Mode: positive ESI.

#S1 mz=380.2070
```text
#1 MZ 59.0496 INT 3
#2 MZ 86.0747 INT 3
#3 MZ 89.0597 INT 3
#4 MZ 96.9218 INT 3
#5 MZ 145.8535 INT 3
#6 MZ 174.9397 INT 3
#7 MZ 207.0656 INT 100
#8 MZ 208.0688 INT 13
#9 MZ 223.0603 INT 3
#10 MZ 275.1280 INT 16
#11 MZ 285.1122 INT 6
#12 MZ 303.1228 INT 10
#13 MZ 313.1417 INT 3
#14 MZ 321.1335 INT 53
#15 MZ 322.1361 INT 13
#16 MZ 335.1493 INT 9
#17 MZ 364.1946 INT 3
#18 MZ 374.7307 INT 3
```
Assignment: Assigned ions: 335.1493 C18H23O6+, 321.1335 C17H21O6+, 303.1228 C17H19O5+, 285.1122 C17H17O4+, 275.1280 C16H19O4+, 207.0656 C11H11O4+. C20H30NO6+; most likely C20H26O6 as [M+NH4]+. No structure assigned. RT 289 s.
Candidates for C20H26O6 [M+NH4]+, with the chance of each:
- COc1c(C)c2c(c(O)c1CC=C(C)CCC(=O)OC(C)C)C(=O)OC2 (0.29)
- CCCOC(=O)CCC(C)=CCc1c(O)c2c(c(C)c1OC)COC2=O (0.23)
- CCC(=O)OCCCC(C)=CCc1c(O)c2c(c(C)c1OC)COC2=O (0.06)
- COc1c(C)c2c(c(O)c1CC=C(C)CCCC(C)C(=O)O)C(=O)OC2 (0.04)
- CCOC(=O)C(C)CC(C)=CCc1c(O)c2c(c(C)c1OC)COC2=O (0.04)
- not listed (0.34)

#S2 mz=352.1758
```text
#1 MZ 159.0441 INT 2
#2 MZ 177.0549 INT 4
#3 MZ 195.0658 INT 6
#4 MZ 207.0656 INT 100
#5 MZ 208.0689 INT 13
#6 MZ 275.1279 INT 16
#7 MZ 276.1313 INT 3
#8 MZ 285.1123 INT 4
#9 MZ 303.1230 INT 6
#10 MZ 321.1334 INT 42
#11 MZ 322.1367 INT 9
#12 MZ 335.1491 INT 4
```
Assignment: Main product ions: 321.1334 C17H21O6+, 303.1230 C17H19O5+, 275.1279 C16H19O4+, 207.0656 C11H11O4+. Composition C18H26NO6+; not identified further. RT 289 s.

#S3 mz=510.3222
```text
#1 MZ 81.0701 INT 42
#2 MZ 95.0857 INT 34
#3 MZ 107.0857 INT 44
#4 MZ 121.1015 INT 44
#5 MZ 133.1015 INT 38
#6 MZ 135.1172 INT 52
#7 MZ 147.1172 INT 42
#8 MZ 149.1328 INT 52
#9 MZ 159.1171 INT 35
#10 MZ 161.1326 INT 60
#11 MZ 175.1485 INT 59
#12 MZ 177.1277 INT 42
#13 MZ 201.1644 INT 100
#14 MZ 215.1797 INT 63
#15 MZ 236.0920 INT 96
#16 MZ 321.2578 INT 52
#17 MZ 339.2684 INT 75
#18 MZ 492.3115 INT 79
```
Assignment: Assigned ions: 236.0920 C12H14NO4+, 201.1644 C15H21+. Ion formula probably C31H44NO5+. RT 299 s.

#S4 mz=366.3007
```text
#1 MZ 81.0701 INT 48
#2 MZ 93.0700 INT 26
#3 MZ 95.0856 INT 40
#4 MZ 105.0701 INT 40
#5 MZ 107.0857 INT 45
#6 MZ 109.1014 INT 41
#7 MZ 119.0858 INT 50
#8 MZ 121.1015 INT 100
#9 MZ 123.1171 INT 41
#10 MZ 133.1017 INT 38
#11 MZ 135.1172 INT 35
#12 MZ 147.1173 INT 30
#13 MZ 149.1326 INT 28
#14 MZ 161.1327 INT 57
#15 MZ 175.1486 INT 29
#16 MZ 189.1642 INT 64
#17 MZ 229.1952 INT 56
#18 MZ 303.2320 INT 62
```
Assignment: Assigned ions: 303.2320 C20H31O2+, 189.1642 C14H21+, 161.1327 C12H17+, 121.1015 C9H13+, 119.0858 C9H11+, 81.0701 C6H9+. C22H40NO3+; most likely C22H36O3 as [M+NH4]+. No structure assigned. RT 320 s.

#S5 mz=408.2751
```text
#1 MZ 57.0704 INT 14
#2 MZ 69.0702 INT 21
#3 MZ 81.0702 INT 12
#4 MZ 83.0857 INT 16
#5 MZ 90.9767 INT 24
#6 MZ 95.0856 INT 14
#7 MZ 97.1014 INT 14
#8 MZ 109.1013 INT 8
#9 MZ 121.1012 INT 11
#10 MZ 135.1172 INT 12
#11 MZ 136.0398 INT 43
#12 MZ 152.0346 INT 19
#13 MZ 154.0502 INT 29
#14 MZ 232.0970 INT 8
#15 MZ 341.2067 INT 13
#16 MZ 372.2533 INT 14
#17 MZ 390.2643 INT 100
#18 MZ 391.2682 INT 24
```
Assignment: Fragments: 390.2643 C23H36NO4+, 154.0502 C7H8NO3+, 136.0398 C7H6NO2+. Composition C23H38NO5+; not identified further. RT 324 s.

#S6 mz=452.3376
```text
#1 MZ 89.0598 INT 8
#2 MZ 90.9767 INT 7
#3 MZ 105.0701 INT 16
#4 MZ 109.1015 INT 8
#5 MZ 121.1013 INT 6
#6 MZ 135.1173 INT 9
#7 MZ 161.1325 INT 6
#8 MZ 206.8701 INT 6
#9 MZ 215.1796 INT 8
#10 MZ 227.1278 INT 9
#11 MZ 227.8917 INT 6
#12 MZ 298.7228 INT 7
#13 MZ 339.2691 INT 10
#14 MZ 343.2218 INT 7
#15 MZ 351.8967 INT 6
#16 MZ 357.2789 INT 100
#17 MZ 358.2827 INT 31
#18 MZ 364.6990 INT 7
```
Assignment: Main product ions: 357.2789 C24H37O2+, 339.2691 C24H35O+, 227.1278 C12H19O4+, 135.1173 C10H15+, 109.1015 C8H13+, 105.0701 C8H9+. C26H46NO5+; most likely C26H42O5 as [M+NH4]+. No structure assigned. RT 340 s.
Candidates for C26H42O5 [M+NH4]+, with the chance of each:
- CC(=O)OC1CC2CC(O)CCC2(C)C2CCC3(C)C(C(C)CCC(=O)O)CCC3C12 (0.28)
- CC(=O)OC1CCC2(C)C(C1)CC(O)C1C2CCC2(C)C(C(C)CCC(=O)O)CCC12 (0.17)
- CC(=O)OC1CCC2(C)C(CCC3C2CC(O)C2(C)C(C(C)CCC(=O)O)CCC32)C1 (0.15)
- CC(=O)OC1CCC2(C)C3CCC4(C)C(C(C)CCC(=O)O)CCC4C3CCC2(O)C1 (0.05)
- CC(=O)OC1CC2C(CCC3CC(O)CCC32C)C2CCC(C(C)CCC(=O)O)C12C (0.04)
- not listed (0.31)

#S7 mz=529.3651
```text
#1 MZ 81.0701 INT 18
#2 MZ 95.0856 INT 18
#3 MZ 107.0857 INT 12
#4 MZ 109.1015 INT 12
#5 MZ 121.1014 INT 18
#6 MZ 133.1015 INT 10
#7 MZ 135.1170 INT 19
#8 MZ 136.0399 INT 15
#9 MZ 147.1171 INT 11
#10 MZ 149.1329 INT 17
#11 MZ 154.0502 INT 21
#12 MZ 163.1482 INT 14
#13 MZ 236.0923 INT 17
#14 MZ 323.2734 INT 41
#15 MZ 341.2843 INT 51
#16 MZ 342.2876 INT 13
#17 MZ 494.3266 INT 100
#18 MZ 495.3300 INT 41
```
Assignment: Peaks explained: 494.3266 C31H44NO4+, 341.2843 C24H37O+, 323.2734 C24H35+, 154.0502 C7H8NO3+, 135.1170 C10H15+, 121.1014 C9H13+. C31H49N2O5+; most likely C31H45NO5 as [M+NH4]+. No structure assigned. RT 348 s.
Candidates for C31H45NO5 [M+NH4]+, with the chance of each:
- CC(CCC(=O)Nc1ccc(O)c(C(=O)O)c1)C1CCC2C3CCC4CC(O)CCC4(C)C3CCC12C (in silico) (0.15)
- CC(CCC(=O)Nc1ccc(O)c(C(=O)O)c1)C1CCC2C3C(O)CC4CCCCC4(C)C3CCC12C (0.06)
- not listed (0.79)

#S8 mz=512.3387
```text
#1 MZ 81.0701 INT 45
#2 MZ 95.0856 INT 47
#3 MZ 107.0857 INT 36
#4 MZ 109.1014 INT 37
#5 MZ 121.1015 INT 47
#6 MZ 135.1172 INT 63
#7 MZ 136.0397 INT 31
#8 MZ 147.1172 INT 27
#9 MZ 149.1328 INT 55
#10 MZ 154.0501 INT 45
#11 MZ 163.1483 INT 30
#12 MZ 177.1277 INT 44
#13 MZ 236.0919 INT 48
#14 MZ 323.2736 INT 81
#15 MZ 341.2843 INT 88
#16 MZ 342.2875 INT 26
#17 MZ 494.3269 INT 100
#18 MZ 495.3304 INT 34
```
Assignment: Fragment formulas: 494.3269 C31H44NO4+, 341.2843 C24H37O+, 323.2736 C24H35+. C31H46NO5+; most likely C31H45NO5 as [M+H]+. No structure assigned. Likely class: Steroids and steroid derivatives. RT 350 s.
Candidates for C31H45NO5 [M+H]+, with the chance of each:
- CC(CCC(=O)Nc1ccc(O)c(C(=O)O)c1)C1CCC2C3CCC4CC(O)CCC4(C)C3CCC12C (in silico) (0.20)
- CC(CCC(=O)Nc1ccc(O)c(C(=O)O)c1)C1CCC2C3C(O)CC4CCCCC4(C)C3CCC12C (0.05)
- not listed (0.75)

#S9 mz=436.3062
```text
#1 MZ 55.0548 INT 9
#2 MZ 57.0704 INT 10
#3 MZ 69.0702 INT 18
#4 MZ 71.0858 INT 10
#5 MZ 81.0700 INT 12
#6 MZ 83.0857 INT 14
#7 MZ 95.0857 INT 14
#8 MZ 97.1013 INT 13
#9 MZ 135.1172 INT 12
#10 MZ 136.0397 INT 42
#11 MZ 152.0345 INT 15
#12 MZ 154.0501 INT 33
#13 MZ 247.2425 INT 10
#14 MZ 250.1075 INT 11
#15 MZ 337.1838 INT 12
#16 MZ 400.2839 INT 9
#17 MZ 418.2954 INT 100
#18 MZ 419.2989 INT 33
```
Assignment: Main product ions: 418.2954 C25H40NO4+, 154.0501 C7H8NO3+, 136.0397 C7H6NO2+, 69.0702 C5H9+. Composition C25H42NO5+; not identified further. RT 356 s.

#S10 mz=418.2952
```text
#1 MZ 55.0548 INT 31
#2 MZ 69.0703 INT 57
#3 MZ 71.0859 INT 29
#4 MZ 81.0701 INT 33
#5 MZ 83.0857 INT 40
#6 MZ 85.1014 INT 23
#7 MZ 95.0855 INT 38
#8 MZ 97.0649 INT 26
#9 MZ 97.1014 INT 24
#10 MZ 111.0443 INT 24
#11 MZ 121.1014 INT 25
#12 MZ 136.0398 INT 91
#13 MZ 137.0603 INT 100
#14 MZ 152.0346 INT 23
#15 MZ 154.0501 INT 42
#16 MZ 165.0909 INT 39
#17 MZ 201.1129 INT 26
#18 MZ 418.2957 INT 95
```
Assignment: Fragment formulas: 165.0909 C10H13O2+, 154.0501 C7H8NO3+, 137.0603 C8H9O2+, 136.0398 C7H6NO2+, 83.0857 C6H11+, 69.0703 C5H9+. Composition C25H40NO4+; not identified further. RT 357 s.

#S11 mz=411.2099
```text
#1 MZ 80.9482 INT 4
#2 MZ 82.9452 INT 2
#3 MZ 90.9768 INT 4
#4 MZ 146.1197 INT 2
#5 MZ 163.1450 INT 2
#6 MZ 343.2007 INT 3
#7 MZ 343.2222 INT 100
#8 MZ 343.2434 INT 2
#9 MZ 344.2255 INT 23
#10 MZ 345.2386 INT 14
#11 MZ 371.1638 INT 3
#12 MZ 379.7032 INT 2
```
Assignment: No annotation. RT 365 s.

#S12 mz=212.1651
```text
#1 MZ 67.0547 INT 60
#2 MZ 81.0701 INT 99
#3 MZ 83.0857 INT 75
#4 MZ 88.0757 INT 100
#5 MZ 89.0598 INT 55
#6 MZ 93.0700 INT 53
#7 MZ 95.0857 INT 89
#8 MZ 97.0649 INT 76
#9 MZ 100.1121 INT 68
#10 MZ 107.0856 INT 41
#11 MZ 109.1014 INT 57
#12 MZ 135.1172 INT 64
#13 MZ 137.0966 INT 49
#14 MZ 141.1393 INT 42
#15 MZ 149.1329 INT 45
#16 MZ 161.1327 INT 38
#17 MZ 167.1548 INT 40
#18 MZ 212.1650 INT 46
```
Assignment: Main product ions: 95.0857 C7H11+, 88.0757 C4H10NO+, 81.0701 C6H9+. Composition C12H22NO2+; not identified further. RT 424 s.

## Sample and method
Source: Homo sapiens
Mass spectrometer: Q Exactive
Preparation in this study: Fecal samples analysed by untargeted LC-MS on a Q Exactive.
Material: feces
Clinical group: inflammatory bowel disease
Dataset: IBD Stool Samples Metabolomics
Keywords: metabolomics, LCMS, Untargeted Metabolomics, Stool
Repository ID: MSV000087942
